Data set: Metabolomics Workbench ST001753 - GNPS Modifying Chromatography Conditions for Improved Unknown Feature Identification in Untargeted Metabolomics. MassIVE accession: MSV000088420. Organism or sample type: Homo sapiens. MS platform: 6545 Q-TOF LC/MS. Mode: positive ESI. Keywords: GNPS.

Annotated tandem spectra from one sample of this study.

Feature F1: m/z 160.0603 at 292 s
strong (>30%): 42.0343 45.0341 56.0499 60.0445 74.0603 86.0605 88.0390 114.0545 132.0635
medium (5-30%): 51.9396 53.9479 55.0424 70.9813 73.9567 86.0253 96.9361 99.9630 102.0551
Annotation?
Likely formula C6H9NO4 ([M+H]+, ion C6H10NO4+). Class: Carboxylic acids and derivatives.
Peaks: 114.0545 = C5H8NO2+ (CH2O2 lost) | 102.0551 = C4H8NO2+ (C2H2O2 lost) | 88.0390 = C3H6NO2+ (C3H4O2 lost) | 86.0605 = C4H8NO+ (C2H2O3 lost) | 74.0603 = C3H8NO+ (C3H2O3 lost) | 60.0445 = C2H6NO+ (C4H4O3 lost) | 56.0499 = C3H6N+ (C3H4O4 lost) | 45.0341 = C2H5O+ (C4H5NO3 lost) | 42.0343 = C2H4N+ (C4H6O4 lost)
Ranked candidates: 2-(2-oxomorpholin-4-yl)acetic acid, O=C(O)CN1CCOC(=O)C1 as [M+H]+, p=0.16 | N-(2-hydroxyethyl)iminodiacetic acid, O=C(O)CN(CCO)CC(=O)O as [M+H-H2O]+, p=0.16 | 4-(2-hydroxyethyl)morpholine-2,5-dione, O=C1CN(CCO)C(=O)CO1 as [M+H]+, p=0.07 | other, p=0.61

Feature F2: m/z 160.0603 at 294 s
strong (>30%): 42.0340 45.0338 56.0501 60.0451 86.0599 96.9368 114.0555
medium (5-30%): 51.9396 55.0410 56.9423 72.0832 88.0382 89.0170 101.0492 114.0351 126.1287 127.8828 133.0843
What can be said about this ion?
Likely formula C6H9NO4 ([M+H]+, ion C6H10NO4+). Class: Carboxylic acids and derivatives.
Peaks: 114.0555 = C5H8NO2+ (CH2O2 lost) | 88.0382 = C3H6NO2+ (C3H4O2 lost) | 86.0599 = C4H8NO+ (C2H2O3 lost) | 60.0451 = C2H6NO+ (C4H4O3 lost) | 56.0501 = C3H6N+ (C3H4O4 lost) | 45.0338 = C2H5O+ (C4H5NO3 lost) | 42.0340 = C2H4N+ (C4H6O4 lost)
Ranked candidates: 2-(2-oxomorpholin-4-yl)acetic acid, O=C(O)CN1CCOC(=O)C1 as [M+H]+, p=0.16 | N-(2-hydroxyethyl)iminodiacetic acid, O=C(O)CN(CCO)CC(=O)O as [M+H-H2O]+, p=0.16 | 4-(2-hydroxyethyl)morpholine-2,5-dione, O=C1CN(CCO)C(=O)CO1 as [M+H]+, p=0.07 | other, p=0.61

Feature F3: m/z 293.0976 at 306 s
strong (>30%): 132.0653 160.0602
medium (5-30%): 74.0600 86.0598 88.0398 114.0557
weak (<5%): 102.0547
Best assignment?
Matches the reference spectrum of EDTA. Formula C10H16N2O8, ion [M+H]+, structure O=C(O)CN(CCN(CC(=O)O)CC(=O)O)CC(=O)O. No standard was run, so an isomer is possible.
Peaks: 160.0602 = C6H10NO4+ (C4H7NO4 lost) | 132.0653 = C5H10NO3+ (C5H7NO5 lost) | 102.0547 = C4H8NO2+ (C6H9NO6 lost) | 88.0398 = C3H6NO2+ | 86.0598 = C4H8NO+ | 74.0600 = C3H8NO+

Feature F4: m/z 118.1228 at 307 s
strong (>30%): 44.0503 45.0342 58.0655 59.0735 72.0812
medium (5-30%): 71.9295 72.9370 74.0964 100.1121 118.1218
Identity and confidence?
Tentative: N,N-Diethylethanolamine (C6H15NO, [M+H]+), CCN(CC)CCO, or a close isomer.
Peaks: 118.1218 = C6H16NO+ (precursor) | 100.1121 = C6H14N+ (H2O lost) | 74.0964 = C4H12N+ (C2H4O lost) | 72.0812 = C4H10N+ (C2H6O lost) | 58.0655 = C3H8N+ (C3H8O lost) | 45.0342 = C2H5O+ (C4H11N lost) | 44.0503 = C2H6N+ (C4H10O lost)

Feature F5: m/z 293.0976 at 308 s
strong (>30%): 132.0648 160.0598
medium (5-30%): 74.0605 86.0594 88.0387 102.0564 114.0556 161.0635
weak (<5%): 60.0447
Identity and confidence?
Putatively EDTA (C10H16N2O8, [M+H]+): O=C(O)CN(CCN(CC(=O)O)CC(=O)O)CC(=O)O No standard was run, so an isomer is possible. Compound class: Organic acids and derivatives / Carboxylic acids and derivatives.
Peaks: 160.0598 = C6H10NO4+ (C4H7NO4 lost) | 132.0648 = C5H10NO3+ (C5H7NO5 lost) | 114.0556 = C5H8NO2+ (C5H9NO6 lost) | 88.0387 = C3H6NO2+ | 86.0594 = C4H8NO+ | 74.0605 = C3H8NO+ | 60.0447 = C2H6NO+

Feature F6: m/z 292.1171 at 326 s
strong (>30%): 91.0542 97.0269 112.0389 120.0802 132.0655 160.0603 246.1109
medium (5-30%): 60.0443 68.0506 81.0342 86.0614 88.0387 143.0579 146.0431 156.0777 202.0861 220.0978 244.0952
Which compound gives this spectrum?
Best formula C15H17NO5 as [M+H]+; not identified further.
Peaks: 246.1109 = C14H16NO3+ (CH2O2 lost) | 244.0952 = C14H14NO3+ (CH4O2 lost) | 202.0861 = C12H12NO2+ (C3H6O3 lost) | 160.0603 = C6H10NO4+ (C9H8O lost) | 132.0655 = C5H10NO3+ (C10H8O2 lost) | 120.0802 = C8H10N+ (C7H8O5 lost) | 112.0389 = C5H6NO2+ (C10H12O3 lost) | 91.0542 = C7H7+ | 88.0387 = C3H6NO2+ | 81.0342 = C5H5O+ | 60.0443 = C2H6NO+

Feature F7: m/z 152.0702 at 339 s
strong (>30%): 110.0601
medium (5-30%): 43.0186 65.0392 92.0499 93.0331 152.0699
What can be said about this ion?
[M+H]+ of C8H9NO2: Acetaminophen, CC(=O)Nc1ccc(O)cc1.
Peaks: 152.0699 = C8H10NO2+ (precursor) | 110.0601 = C6H8NO+ (C2H2O lost) | 93.0331 = C6H5O+ (C2H5NO lost) | 92.0499 = C6H6N+ (C2H4O2 lost) | 65.0392 = C5H5+ (C3H5NO2 lost) | 43.0186 = C2H3O+ (C6H7NO lost)
Ranked candidates for C8H9NO2 [M+H]+: Acetaminophen, CC(=O)Nc1ccc(O)cc1, p=0.92 | other, p=0.08

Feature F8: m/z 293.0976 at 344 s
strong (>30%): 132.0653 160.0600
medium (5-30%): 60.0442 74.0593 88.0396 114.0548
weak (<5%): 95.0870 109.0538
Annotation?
[M+H]+, C10H16N2O8, O=C(O)CN(CCN(CC(=O)O)CC(=O)O)CC(=O)O, EDTA [level 2].
Peaks: 160.0600 = C6H10NO4+ (C4H7NO4 lost) | 132.0653 = C5H10NO3+ (C5H7NO5 lost) | 114.0548 = C5H8NO2+ (C5H9NO6 lost) | 88.0396 = C3H6NO2+ | 74.0593 = C3H8NO+ | 60.0442 = C2H6NO+

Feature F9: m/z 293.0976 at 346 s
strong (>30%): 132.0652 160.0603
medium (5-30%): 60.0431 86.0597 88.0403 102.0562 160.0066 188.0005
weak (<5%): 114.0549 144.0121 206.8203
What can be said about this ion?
Level 2: EDTA | C10H16N2O8 | [M+H]+ | C(CN(CC(=O)O)CC(=O)O)N(CC(=O)O)CC(=O)O. Compound class: Organic acids and derivatives / Carboxylic acids and derivatives.
Peaks: 160.0603 = C6H10NO4+ (C4H7NO4 lost) | 132.0652 = C5H10NO3+ (C5H7NO5 lost) | 114.0549 = C5H8NO2+ (C5H9NO6 lost) | 86.0597 = C4H8NO+

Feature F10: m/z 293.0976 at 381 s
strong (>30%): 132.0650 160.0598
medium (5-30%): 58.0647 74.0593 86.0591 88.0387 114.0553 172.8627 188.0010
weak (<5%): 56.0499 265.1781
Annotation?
Level 2: EDTA | C10H16N2O8 | [M+H]+ | O=C(O)CN(CCN(CC(=O)O)CC(=O)O)CC(=O)O.
Peaks: 160.0598 = C6H10NO4+ (C4H7NO4 lost) | 132.0650 = C5H10NO3+ (C5H7NO5 lost) | 114.0553 = C5H8NO2+ (C5H9NO6 lost) | 88.0387 = C3H6NO2+ | 86.0591 = C4H8NO+ | 74.0593 = C3H8NO+ | 56.0499 = C3H6N+

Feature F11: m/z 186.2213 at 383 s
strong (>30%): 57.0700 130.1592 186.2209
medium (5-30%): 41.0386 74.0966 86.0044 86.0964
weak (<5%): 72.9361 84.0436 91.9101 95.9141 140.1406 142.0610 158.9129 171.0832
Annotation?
Ion formula C12H28N+; adduct and structure open. Class: Organonitrogen compounds.
Peaks: 186.2209 = C12H28N+ (precursor) | 130.1592 = C8H20N+ (C4H8 lost) | 86.0964 = C5H12N+ (C7H16 lost) | 74.0966 = C4H12N+ (C8H16 lost) | 57.0700 = C4H9+ (C8H19N lost) | 41.0386 = C3H5+ (C9H23N lost)

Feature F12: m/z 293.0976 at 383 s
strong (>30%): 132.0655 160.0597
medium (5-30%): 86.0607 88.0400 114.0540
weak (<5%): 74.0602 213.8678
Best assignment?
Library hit: EDTA; C10H16N2O8; [M+H]+; O=C(O)CN(CCN(CC(=O)O)CC(=O)O)CC(=O)O.
Peaks: 160.0597 = C6H10NO4+ (C4H7NO4 lost) | 132.0655 = C5H10NO3+ (C5H7NO5 lost) | 114.0540 = C5H8NO2+ (C5H9NO6 lost) | 88.0400 = C3H6NO2+ | 86.0607 = C4H8NO+ | 74.0602 = C3H8NO+

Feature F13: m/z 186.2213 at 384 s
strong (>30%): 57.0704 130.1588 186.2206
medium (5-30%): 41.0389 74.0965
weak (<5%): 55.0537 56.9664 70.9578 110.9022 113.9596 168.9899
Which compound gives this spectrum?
Ion formula C12H28N+; adduct and structure open.
Peaks: 186.2206 = C12H28N+ (precursor) | 130.1588 = C8H20N+ (C4H8 lost) | 74.0965 = C4H12N+ (C8H16 lost) | 57.0704 = C4H9+ (C8H19N lost) | 55.0537 = C4H7+ (C8H21N lost) | 41.0389 = C3H5+ (C9H23N lost)

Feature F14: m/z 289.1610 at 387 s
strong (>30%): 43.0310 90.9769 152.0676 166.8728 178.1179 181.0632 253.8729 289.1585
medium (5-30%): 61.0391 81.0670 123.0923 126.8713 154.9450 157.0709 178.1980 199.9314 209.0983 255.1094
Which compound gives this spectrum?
Unassigned.

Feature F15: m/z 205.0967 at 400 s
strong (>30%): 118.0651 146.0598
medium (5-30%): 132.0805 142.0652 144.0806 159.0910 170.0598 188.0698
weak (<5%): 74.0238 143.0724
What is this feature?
Neutral formula C11H12N2O2 ([M+H]+); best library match Tryptophan, SMILES NC(Cc1c[nH]c2ccccc12)C(=O)O. Isomers are not excluded. Compound class: Organoheterocyclic compounds > Indoles and derivatives.
Peaks: 188.0698 = C11H10NO2+ (NH3 lost) | 170.0598 = C11H8NO+ (H2O + NH3 lost) | 159.0910 = C10H11N2+ tryptophan immonium | 146.0598 = C9H8NO+ (C2H5NO lost) | 144.0806 = C10H10N+ (CH3NO2 lost) | 142.0652 = C10H8N+ (CH5NO2 lost) | 132.0805 = C9H10N+ (C2H3NO2 lost) | 118.0651 = C8H8N+ (C3H5NO2 lost) | 74.0238 = C2H4NO2+ (C9H9N lost)

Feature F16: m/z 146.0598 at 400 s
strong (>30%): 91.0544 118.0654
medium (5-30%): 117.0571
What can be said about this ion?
Ion formula C9H8NO+; adduct and structure open. Possibly formed in the source.
Peaks: 118.0654 = C8H8N+ (CO lost) | 117.0571 = C8H7N+• | 91.0544 = C7H7+ (C2HNO lost)

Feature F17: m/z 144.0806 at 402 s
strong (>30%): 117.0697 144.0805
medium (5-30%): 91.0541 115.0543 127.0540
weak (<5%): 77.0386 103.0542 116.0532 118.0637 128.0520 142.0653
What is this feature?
Ion formula C10H10N+; adduct and structure open. Possibly formed in the source.
Peaks: 144.0805 = C10H10N+ (precursor) | 127.0540 = C10H7+ (NH3 lost) | 117.0697 = C9H9+ (HCN lost) | 115.0543 = C9H7+ (CH3N lost) | 103.0542 = C8H7+ (C2H3N lost) | 91.0541 = C7H7+ (C3H3N lost) | 77.0386 = C6H5+ (C4H5N lost)

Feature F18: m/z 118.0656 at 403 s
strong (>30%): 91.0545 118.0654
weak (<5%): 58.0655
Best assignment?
Ion formula C8H8N+; adduct and structure open. Possibly formed in the source.
Peaks: 118.0654 = C8H8N+ (precursor) | 91.0545 = C7H7+ (HCN lost)

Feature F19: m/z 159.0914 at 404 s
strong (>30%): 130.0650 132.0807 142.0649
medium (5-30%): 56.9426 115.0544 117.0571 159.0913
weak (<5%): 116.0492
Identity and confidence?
Likely formula C10H10N2 ([M+H]+, ion C10H11N2+).
Peaks: 159.0913 = C10H11N2+ (precursor) | 142.0649 = C10H8N+ (NH3 lost) | 132.0807 = C9H10N+ (HCN lost) | 130.0650 = C9H8N+ (CH3N lost) | 117.0571 = C8H7N+• | 116.0492 = C8H6N+ (C2H5N lost) | 115.0544 = C9H7+ (CH4N2 lost)
Ranked candidates for C10H10N2 [M+H]+: 1,2,3,4-tetrahydropyrrolo[2,3-b]indole, c1ccc2c3c([nH]c2c1)NCC3, p=0.39 | 3-(aziridin-2-yl)-1H-indole, c1ccc2c(C3CN3)c[nH]c2c1, p=0.10 | 2-(1H-indol-3-yl)ethanimine, N=CCc1c[nH]c2ccccc12, p=0.06 | other, p=0.45

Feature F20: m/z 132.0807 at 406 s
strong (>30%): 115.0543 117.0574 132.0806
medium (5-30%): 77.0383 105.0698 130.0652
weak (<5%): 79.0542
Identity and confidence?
Ion formula C9H10N+; adduct and structure open. Possibly formed in the source.
Peaks: 132.0806 = C9H10N+ (precursor) | 117.0574 = C8H7N+• | 115.0543 = C9H7+ (NH3 lost) | 105.0698 = C8H9+ (HCN lost) | 79.0542 = C6H7+ (C3H3N lost) | 77.0383 = C6H5+ (C3H5N lost)
